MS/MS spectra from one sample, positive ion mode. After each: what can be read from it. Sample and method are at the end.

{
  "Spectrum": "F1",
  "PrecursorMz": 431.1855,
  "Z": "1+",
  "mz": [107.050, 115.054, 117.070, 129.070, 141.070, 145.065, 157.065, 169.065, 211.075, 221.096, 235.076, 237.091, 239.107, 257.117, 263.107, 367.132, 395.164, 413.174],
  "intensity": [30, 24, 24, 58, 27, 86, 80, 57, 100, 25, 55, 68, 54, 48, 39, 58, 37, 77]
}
Best ion formula, uncertain: C27H27O5+. (p = 0.76). Collision energy 27.5.
Annotated peaks: 263.107: C18H15O2+; 257.117: C16H17O3+; 239.107: C16H15O2+; 237.091: C16H13O2+; 235.076: C16H11O2+; 221.096: C16H13O+; 211.075: C14H11O2+; 169.065: C12H9O+; 157.065: C11H9O+; 145.065: C10H9O+; 141.070: C11H9+; 129.070: C10H9+; 117.070: C9H9+; 115.054: C9H7+; 107.050: C7H7O+

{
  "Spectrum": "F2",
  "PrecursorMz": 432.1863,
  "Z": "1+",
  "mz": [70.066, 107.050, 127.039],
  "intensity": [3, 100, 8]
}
C19H30NO10+ fits the precursor and fragments; [M+NH4]+ of C19H26O10. Structure not assigned. Collision energy 27.5.
Annotated peaks: 127.039: C6H7O3+; 107.050: C7H7O+

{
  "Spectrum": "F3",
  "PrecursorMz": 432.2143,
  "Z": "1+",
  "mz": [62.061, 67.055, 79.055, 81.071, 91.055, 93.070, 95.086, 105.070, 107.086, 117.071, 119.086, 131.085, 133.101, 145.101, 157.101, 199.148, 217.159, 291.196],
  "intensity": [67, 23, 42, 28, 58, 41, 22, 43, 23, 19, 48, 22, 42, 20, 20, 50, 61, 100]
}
Level 3: LPE 15:4 | C20H34NO7P | [M+H]+. The chain is known only by its carbons and double bonds. Collision energy 27.5.
Annotated peaks: 291.196: C18H27O3+; 217.159: C15H21O+; 199.148: C15H19+; 157.101: C12H13+; 145.101: C11H13+; 133.101: C10H13+; 131.085: C10H11+; 119.086: C9H11+; 117.071: C9H9+; 107.086: C8H11+; 105.070: C8H9+; 95.086: C7H11+; 93.070: C7H9+; 91.055: C7H7+; 81.071: C6H9+; 79.055: C6H7+; 67.055: C5H7+; 62.061: C2H8NO+

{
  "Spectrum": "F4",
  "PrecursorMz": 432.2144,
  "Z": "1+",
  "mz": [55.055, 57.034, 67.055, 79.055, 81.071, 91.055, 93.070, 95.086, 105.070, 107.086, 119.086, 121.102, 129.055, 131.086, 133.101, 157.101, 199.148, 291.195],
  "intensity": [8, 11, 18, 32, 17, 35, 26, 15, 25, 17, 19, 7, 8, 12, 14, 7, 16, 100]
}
LPE 15:4, C20H34NO7P, [M+H]+; lysophosphatidylethanolamine by its class-specific fragments. Collision energy 27.5.
Annotated peaks: 291.195: C18H27O3+; 199.148: C15H19+; 157.101: C12H13+; 133.101: C10H13+; 131.086: C10H11+; 129.055: C6H9O3+; 121.102: C9H13+; 119.086: C9H11+; 107.086: C8H11+; 105.070: C8H9+; 95.086: C7H11+; 93.070: C7H9+; 91.055: C7H7+; 81.071: C6H9+; 79.055: C6H7+; 67.055: C5H7+; 57.034: C3H5O+; 55.055: C4H7+

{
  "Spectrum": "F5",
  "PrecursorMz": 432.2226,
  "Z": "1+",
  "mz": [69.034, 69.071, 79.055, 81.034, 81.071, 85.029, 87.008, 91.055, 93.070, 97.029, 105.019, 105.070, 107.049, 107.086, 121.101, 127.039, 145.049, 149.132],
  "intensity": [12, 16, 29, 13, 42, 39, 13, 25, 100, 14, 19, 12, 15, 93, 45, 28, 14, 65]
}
C20H34NO9+; most likely C20H30O9 as [M+NH4]+. No structure assigned. (p = 0.99). Collision energy 27.5.
Annotated peaks: 149.132: C11H17+; 145.049: C6H9O4+; 127.039: C6H7O3+; 121.101: C9H13+; 107.086: C8H11+; 107.049: C7H7O+; 105.070: C8H9+; 105.019: C3H5O4+; 97.029: C5H5O2+; 93.070: C7H9+; 91.055: C7H7+; 87.008: C3H3O3+; 85.029: C4H5O2+; 81.071: C6H9+; 81.034: C5H5O+; 79.055: C6H7+; 69.071: C5H9+; 69.034: C4H5O+

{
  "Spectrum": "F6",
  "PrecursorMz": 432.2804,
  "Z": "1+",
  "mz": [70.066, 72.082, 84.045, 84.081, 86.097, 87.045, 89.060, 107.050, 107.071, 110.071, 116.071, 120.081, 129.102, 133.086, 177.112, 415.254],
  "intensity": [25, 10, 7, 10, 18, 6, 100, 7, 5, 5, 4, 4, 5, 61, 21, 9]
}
Ion formula C18H42NO10+; adduct and structure open. Class: Organooxygen compounds. (p = 1.00). Collision energy 27.5.
Annotated peaks: 415.254: C18H39O10+ (loss of NH3); 177.112: C8H17O4+; 133.086: C6H13O3+; 107.071: C4H11O3+; 107.050: C7H7O+; 89.060: C4H9O2+; 87.045: C4H7O2+

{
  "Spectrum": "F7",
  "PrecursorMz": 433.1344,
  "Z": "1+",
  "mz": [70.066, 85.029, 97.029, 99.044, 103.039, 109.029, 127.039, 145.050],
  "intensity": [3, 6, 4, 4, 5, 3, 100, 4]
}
C18H25O12+; most likely C18H24O12 as [M+H]+. No structure assigned. Class: Saccharolipids. (p = 0.97). Collision energy 27.5.
Possible structures for C18H24O12 [M+H]+ (probability): 0.30 Licoagroside B, Cc1occc(=O)c1OC1OC(COC(=O)CC(C)(O)CC(=O)O)C(O)C(O)C1O; 0.70 not listed
Annotated peaks: 127.039: C6H7O3+; 103.039: C4H7O3+; 85.029: C4H5O2+

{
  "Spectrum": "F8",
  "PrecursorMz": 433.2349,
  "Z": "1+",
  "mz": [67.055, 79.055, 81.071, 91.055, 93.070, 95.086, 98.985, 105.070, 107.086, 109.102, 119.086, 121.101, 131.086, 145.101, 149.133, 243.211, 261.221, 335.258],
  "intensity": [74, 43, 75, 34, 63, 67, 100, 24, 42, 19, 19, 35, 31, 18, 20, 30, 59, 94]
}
C21H38O7P+; most likely C21H37O7P as [M+H]+. No structure assigned. Class: Glycerophospholipids. (p = 0.92). Collision energy 27.5.
Annotated peaks: 261.221: C18H29O+; 243.211: C18H27+; 149.133: C11H17+; 145.101: C11H13+; 131.086: C10H11+; 121.101: C9H13+; 119.086: C9H11+; 109.102: C8H13+; 107.086: C8H11+; 105.070: C8H9+; 98.985: H4O4P+; 95.086: C7H11+; 93.070: C7H9+; 91.055: C7H7+; 81.071: C6H9+; 79.055: C6H7+; 67.055: C5H7+

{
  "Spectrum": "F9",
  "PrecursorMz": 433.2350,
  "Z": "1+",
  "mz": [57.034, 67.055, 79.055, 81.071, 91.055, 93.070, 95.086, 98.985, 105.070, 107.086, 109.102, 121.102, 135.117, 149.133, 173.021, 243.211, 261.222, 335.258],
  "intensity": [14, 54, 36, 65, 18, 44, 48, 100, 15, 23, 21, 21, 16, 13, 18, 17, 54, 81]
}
C21H38O7P+; most likely C21H37O7P as [M+H]+. No structure assigned. Class: Glycerophospholipids. (p = 0.92). Collision energy 27.5.
Annotated peaks: 335.258: C21H35O3+ (loss of H3PO4); 261.222: C18H29O+; 243.211: C18H27+; 173.021: C3H10O6P+; 149.133: C11H17+; 135.117: C10H15+; 121.102: C9H13+; 109.102: C8H13+; 107.086: C8H11+; 105.070: C8H9+; 98.985: H4O4P+; 95.086: C7H11+; 93.070: C7H9+; 91.055: C7H7+; 81.071: C6H9+; 79.055: C6H7+; 67.055: C5H7+; 57.034: C3H5O+

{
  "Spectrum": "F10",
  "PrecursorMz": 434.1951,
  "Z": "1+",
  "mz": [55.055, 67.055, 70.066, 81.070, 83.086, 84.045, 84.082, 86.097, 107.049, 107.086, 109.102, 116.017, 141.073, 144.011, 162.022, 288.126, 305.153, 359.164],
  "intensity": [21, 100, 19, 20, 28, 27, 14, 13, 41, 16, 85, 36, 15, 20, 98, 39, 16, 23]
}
C18H32N3O7S+; most likely C18H31N3O7S as [M+H]+. No structure assigned. Class: Carboxylic acids and derivatives. (p = 0.92). Collision energy 27.5.
Possible structures for C18H31N3O7S [M+H]+ (probability): 0.38 CCCCCC(CC=O)SCC(NC(=O)CCC(N)C(=O)O)C(=O)NCC(=O)O; 0.62 not listed
Annotated peaks: 359.164: C16H27N2O5S+ (loss of C2H5NO2); 288.126: C13H22NO4S+; 162.022: C5H8NO3S+; 144.011: C5H6NO2S+; 141.073: C8H13S+; 116.017: C4H6NOS+; 109.102: C8H13+; 107.086: C8H11+; 107.049: C7H7O+; 86.097: C5H12N+; 84.082: C5H10N+; 84.045: C4H6NO+; 83.086: C6H11+; 81.070: C6H9+; 70.066: C4H8N+; 67.055: C5H7+; 55.055: C4H7+

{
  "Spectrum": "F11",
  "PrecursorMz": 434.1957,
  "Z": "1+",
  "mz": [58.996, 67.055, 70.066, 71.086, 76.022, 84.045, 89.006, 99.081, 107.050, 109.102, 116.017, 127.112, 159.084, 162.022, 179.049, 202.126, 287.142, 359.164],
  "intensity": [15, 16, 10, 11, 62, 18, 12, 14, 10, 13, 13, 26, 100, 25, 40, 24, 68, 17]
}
C18H32N3O7S+; most likely C18H31N3O7S as [M+H]+. No structure assigned. Class: Carboxylic acids and derivatives. (p = 0.96). Collision energy 27.5.
Possible structures for C18H31N3O7S [M+H]+ (probability): 0.21 CCCCCC(=O)CCSCC(NC(=O)CCC(N)C(=O)O)C(=O)NCC(=O)O (in silico); 0.79 not listed
Annotated peaks: 359.164: C16H27N2O5S+ (loss of C2H5NO2); 287.142: C13H23N2O3S+; 202.126: C10H20NOS+; 179.049: C5H11N2O3S+; 162.022: C5H8NO3S+; 159.084: C8H15OS+; 127.112: C8H15O+; 116.017: C4H6NOS+; 109.102: C8H13+; 107.050: C7H7O+; 99.081: C6H11O+; 89.006: C3H5OS+; 84.045: C4H6NO+; 76.022: C2H6NS+; 71.086: C5H11+; 70.066: C4H8N+; 67.055: C5H7+; 58.996: C2H3S+

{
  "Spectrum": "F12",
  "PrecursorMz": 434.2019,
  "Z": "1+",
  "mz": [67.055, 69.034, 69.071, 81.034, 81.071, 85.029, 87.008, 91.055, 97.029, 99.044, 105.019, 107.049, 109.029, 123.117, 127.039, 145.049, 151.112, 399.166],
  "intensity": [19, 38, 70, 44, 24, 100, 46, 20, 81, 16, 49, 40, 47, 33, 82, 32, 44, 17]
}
C19H32NO10+; most likely C19H28O10 as [M+NH4]+. No structure assigned. (p = 0.96). Collision energy 27.5.
Annotated peaks: 399.166: C19H27O9+ (loss of H2O + NH3); 151.112: C10H15O+; 145.049: C6H9O4+; 127.039: C6H7O3+; 123.117: C9H15+; 109.029: C6H5O2+; 107.049: C7H7O+; 105.019: C3H5O4+; 99.044: C5H7O2+; 97.029: C5H5O2+; 91.055: C7H7+; 87.008: C3H3O3+; 85.029: C4H5O2+; 81.071: C6H9+; 81.034: C5H5O+; 69.071: C5H9+; 69.034: C4H5O+; 67.055: C5H7+

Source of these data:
Source given for the study: Cucurbita moschata
Acquired on: Q Exactive
Project: Reference metabolome of Cucurbita moschata, several tissues, redundant spectra removed
